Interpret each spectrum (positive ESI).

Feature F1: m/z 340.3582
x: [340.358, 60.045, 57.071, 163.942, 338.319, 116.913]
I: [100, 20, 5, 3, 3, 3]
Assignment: Ion formula C22H46NO+; adduct and structure open. Estimated probability 0.96. Elutes at 6.2 min.
Structure candidates for C22H45NO [M+H]+, most likely first: N-icosan-2-ylacetamide, CCCCCCCCCCCCCCCCCCC(C)NC(C)=O: 0.12 | N-icosylacetamide, CCCCCCCCCCCCCCCCCCCCNC(C)=O: 0.08 | Docosanamide, CCCCCCCCCCCCCCCCCCCCCC(N)=O: 0.04 | other: 0.76
Peak formulas, by exact mass: 340.358 = C22H46NO+ precursor | 60.045 = C2H6NO+ | 57.071 = C4H9+

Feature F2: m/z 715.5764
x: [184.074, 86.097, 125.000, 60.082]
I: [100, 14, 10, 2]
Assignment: [M+H]+ of SM 35:2;O2, C40H79N2O6P (rule-based lipid annotation). Sum composition; the individual chains are not resolved. Elutes at 6.8 min.
Peak formulas, by exact mass: 184.074 = C5H15NO4P+ | 125.000 = C2H6O4P+ | 86.097 = C5H12N+

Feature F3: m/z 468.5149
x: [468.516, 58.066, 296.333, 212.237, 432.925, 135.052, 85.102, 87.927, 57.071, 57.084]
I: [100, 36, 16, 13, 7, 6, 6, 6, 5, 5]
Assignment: Ion formula C31H66NO+; adduct and structure open. Estimated probability 0.95. Elutes at 7.1 min.
Structure candidates for C31H65NO [M+H]+, most likely first: N-hexadecyl-N-pentadecylhydroxylamine, CCCCCCCCCCCCCCCCN(O)CCCCCCCCCCCCCCC: 0.09 | N-(2-undecoxyethyl)octadecan-1-amine, CCCCCCCCCCCCCCCCCCNCCOCCCCCCCCCCC: 0.06 | other: 0.85
Peak formulas, by exact mass: 468.516 = C31H66NO+ precursor | 296.333 = C20H42N+ | 85.102 = C6H13+ | 58.066 = C3H8N+ | 57.071 = C4H9+

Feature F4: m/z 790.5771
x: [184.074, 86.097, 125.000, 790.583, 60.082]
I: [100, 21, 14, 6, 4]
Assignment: [M+H]+ of PC O-38:7, C46H80NO7P. Estimated probability 0.94. Elutes at 7.2 min.
Peak formulas, by exact mass: 790.583 = C46H81NO7P+ precursor | 184.074 = C5H15NO4P+ | 125.000 = C2H6O4P+ | 86.097 = C5H12N+

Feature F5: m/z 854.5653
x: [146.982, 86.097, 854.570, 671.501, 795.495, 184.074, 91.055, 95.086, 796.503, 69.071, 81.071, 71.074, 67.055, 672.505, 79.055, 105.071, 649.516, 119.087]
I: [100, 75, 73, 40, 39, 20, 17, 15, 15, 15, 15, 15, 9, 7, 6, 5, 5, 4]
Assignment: Likely formula C48H82NO8P ([M+Na]+, ion C48H82NNaO8P+). Class: Glycerophospholipids. Estimated probability 0.91. Elutes at 7.3 min.
Peak formulas, by exact mass: 854.570 = C48H82NNaO8P+ precursor | 796.503 = C45H74NaO8P+• | 795.495 = C45H73NaO8P+ | 146.982 = C2H5NaO4P+ | 119.087 = C9H11+ | 105.071 = C8H9+ | 95.086 = C7H11+ | 91.055 = C7H7+ | 86.097 = C5H12N+ | 81.071 = C6H9+ | 79.055 = C6H7+ | 69.071 = C5H9+ | 67.055 = C5H7+

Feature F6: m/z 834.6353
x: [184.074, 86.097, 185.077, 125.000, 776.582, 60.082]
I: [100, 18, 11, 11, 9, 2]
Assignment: Ion formula C49H89NO7P+; adduct and structure open. Estimated probability 0.95. Elutes at 7.5 min.
Peak formulas, by exact mass: 184.074 = C5H15NO4P+ | 125.000 = C2H6O4P+ | 86.097 = C5H12N+

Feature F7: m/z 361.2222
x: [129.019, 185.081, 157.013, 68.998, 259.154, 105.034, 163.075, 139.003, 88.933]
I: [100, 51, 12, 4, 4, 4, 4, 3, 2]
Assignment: Level 2: Tributyl citrate | C18H32O7 | [M+H]+ | CCCCOC(=O)CC(O)(CC(=O)OCCCC)C(=O)OCCCC. Compound class: Carboxylic acids and derivatives. Elutes at 8.4 min.
Peak formulas, by exact mass: 185.081 = C9H13O4+ | 157.013 = C6H5O5+ | 129.019 = C5H5O4+ | 68.998 = C3HO2+

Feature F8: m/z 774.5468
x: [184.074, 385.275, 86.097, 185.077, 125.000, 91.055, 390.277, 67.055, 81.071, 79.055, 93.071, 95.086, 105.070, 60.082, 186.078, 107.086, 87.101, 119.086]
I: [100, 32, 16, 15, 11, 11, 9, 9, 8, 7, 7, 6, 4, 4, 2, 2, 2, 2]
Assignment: Ion formula C45H77NO7P+; adduct and structure open. Class: Glycerophospholipids. Estimated probability 0.99. Elutes at 8.5 min.
Peak formulas, by exact mass: 184.074 = C5H15NO4P+ | 125.000 = C2H6O4P+ | 105.070 = C8H9+ | 95.086 = C7H11+ | 93.071 = C7H9+ | 91.055 = C7H7+ | 86.097 = C5H12N+ | 81.071 = C6H9+ | 79.055 = C6H7+ | 67.055 = C5H7+ | 60.082 = C3H10N+

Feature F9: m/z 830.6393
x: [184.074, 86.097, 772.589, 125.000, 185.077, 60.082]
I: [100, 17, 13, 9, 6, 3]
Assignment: No annotation. Elutes at 8.8 min.

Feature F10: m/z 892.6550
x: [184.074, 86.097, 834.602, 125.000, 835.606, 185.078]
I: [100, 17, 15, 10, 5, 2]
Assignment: Unknown. Elutes at 9.0 min.

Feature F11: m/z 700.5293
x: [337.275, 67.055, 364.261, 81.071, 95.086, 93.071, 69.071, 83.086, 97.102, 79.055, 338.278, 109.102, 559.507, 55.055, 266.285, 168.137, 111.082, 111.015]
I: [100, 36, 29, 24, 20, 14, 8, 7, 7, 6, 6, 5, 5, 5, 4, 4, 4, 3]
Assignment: Ion formula C39H75NO7P+; adduct and structure open. Class: Glycerophospholipids. Estimated probability 1.00. Elutes at 9.2 min.
Peak formulas, by exact mass: 337.275 = C21H37O3+ | 266.285 = C18H36N+ | 109.102 = C8H13+ | 97.102 = C7H13+ | 95.086 = C7H11+ | 93.071 = C7H9+ | 83.086 = C6H11+ | 81.071 = C6H9+ | 79.055 = C6H7+ | 69.071 = C5H9+ | 67.055 = C5H7+ | 55.055 = C4H7+

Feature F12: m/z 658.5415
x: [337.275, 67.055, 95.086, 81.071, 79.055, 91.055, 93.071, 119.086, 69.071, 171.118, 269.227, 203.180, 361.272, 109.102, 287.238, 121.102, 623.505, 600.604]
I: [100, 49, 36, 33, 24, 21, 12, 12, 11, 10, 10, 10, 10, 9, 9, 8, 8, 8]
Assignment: Likely formula C41H68O5 ([M+NH4]+, ion C41H72NO5+). Class: Glycerolipids. Estimated probability 0.97. Elutes at 9.5 min.
Peak formulas, by exact mass: 623.505 = C41H67O4+ | 337.275 = C21H37O3+ | 287.238 = C20H31O+ | 269.227 = C20H29+ | 203.180 = C15H23+ | 171.118 = C13H15+ | 121.102 = C9H13+ | 119.086 = C9H11+ | 109.102 = C8H13+ | 95.086 = C7H11+ | 93.071 = C7H9+ | 91.055 = C7H7+ | 81.071 = C6H9+ | 79.055 = C6H7+ | 69.071 = C5H9+ | 67.055 = C5H7+

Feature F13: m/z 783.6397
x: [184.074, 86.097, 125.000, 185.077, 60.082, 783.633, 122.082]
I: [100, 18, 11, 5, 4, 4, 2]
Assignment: SM 40:3;O2, C45H87N2O6P, [M+H]+; sphingomyelin by its class-specific fragments. Elutes at 9.6 min.
Peak formulas, by exact mass: 783.633 = C45H88N2O6P+ precursor | 184.074 = C5H15NO4P+ | 125.000 = C2H6O4P+ | 86.097 = C5H12N+ | 60.082 = C3H10N+

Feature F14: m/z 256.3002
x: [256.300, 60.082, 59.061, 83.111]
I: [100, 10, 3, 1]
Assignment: Ion formula C17H38N+; adduct and structure open. Class: Organonitrogen compounds. Estimated probability 1.00. Elutes at 9.6 min.
Peak formulas, by exact mass: 256.300 = C17H38N+ precursor | 60.082 = C3H10N+

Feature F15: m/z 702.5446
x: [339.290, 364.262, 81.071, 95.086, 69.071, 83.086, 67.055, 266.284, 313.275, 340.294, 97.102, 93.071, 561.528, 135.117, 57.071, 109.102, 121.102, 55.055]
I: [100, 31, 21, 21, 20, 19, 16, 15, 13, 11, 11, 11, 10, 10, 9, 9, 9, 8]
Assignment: [M+H]+ of PE O-34:2, C39H76NO7P. Estimated probability 0.92. Elutes at 10.5 min.
Peak formulas, by exact mass: 561.528 = C37H69O3+ | 364.262 = C18H39NO4P+ | 339.290 = C21H39O3+ | 313.275 = C19H37O3+ | 135.117 = C10H15+ | 121.102 = C9H13+ | 109.102 = C8H13+ | 97.102 = C7H13+ | 95.086 = C7H11+ | 93.071 = C7H9+ | 83.086 = C6H11+ | 81.071 = C6H9+ | 69.071 = C5H9+ | 67.055 = C5H7+ | 57.071 = C4H9+ | 55.055 = C4H7+

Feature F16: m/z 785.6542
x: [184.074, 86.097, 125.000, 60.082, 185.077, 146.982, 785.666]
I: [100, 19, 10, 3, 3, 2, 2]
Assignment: [M+H]+ of SM 40:2;O2, C45H89N2O6P. Estimated probability 1.00. Elutes at 10.6 min.
Peak formulas, by exact mass: 785.666 = C45H90N2O6P+ precursor | 184.074 = C5H15NO4P+ | 125.000 = C2H6O4P+ | 86.097 = C5H12N+

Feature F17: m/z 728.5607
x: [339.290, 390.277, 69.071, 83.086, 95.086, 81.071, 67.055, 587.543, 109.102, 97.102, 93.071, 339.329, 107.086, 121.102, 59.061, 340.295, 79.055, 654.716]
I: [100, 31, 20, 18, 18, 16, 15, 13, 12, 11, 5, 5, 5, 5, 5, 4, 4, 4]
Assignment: Ion formula C41H79NO7P+; adduct and structure open. Class: Glycerophospholipids. Estimated probability 1.00. Elutes at 10.6 min.
Peak formulas, by exact mass: 587.543 = C39H71O3+ | 339.290 = C21H39O3+ | 121.102 = C9H13+ | 109.102 = C8H13+ | 107.086 = C8H11+ | 97.102 = C7H13+ | 95.086 = C7H11+ | 93.071 = C7H9+ | 83.086 = C6H11+ | 81.071 = C6H9+ | 69.071 = C5H9+ | 67.055 = C5H7+

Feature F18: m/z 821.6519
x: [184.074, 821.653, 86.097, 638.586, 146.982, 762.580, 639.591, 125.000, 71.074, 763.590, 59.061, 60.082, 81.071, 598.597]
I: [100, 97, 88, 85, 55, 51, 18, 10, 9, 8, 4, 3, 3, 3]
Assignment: Ion formula C46H91N2NaO6P+; adduct and structure open. Class: Sphingolipids. Estimated probability 0.94. Elutes at 10.9 min.
Peak formulas, by exact mass: 821.653 = C46H91N2NaO6P+ precursor | 762.580 = C43H82NNaO6P+ | 638.586 = C41H77NNaO2+ | 146.982 = C2H5NaO4P+ | 86.097 = C5H12N+

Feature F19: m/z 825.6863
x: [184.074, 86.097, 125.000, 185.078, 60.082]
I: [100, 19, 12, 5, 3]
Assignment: Ion formula C48H94N2O6P+; adduct and structure open. Estimated probability 0.99. Elutes at 11.0 min.
Peak formulas, by exact mass: 184.074 = C5H15NO4P+ | 125.000 = C2H6O4P+ | 86.097 = C5H12N+

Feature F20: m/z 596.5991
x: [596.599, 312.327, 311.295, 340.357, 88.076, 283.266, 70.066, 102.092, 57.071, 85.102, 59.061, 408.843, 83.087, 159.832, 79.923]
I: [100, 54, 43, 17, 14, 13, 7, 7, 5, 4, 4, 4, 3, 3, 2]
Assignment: Ion formula C38H78NO3+; adduct and structure open. Class: Fatty Acyls. Estimated probability 1.00. Elutes at 11.1 min.
Peak formulas, by exact mass: 596.599 = C38H78NO3+ precursor | 312.327 = C20H42NO+ | 311.295 = C20H39O2+ | 283.266 = C18H35O2+ | 85.102 = C6H13+ | 83.087 = C6H11+ | 57.071 = C4H9+

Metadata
Sample origin: Homo sapiens
Extract: chloroform/methanol (2:1)
Material: plasma
Method: positive mode (ESI+)
Project: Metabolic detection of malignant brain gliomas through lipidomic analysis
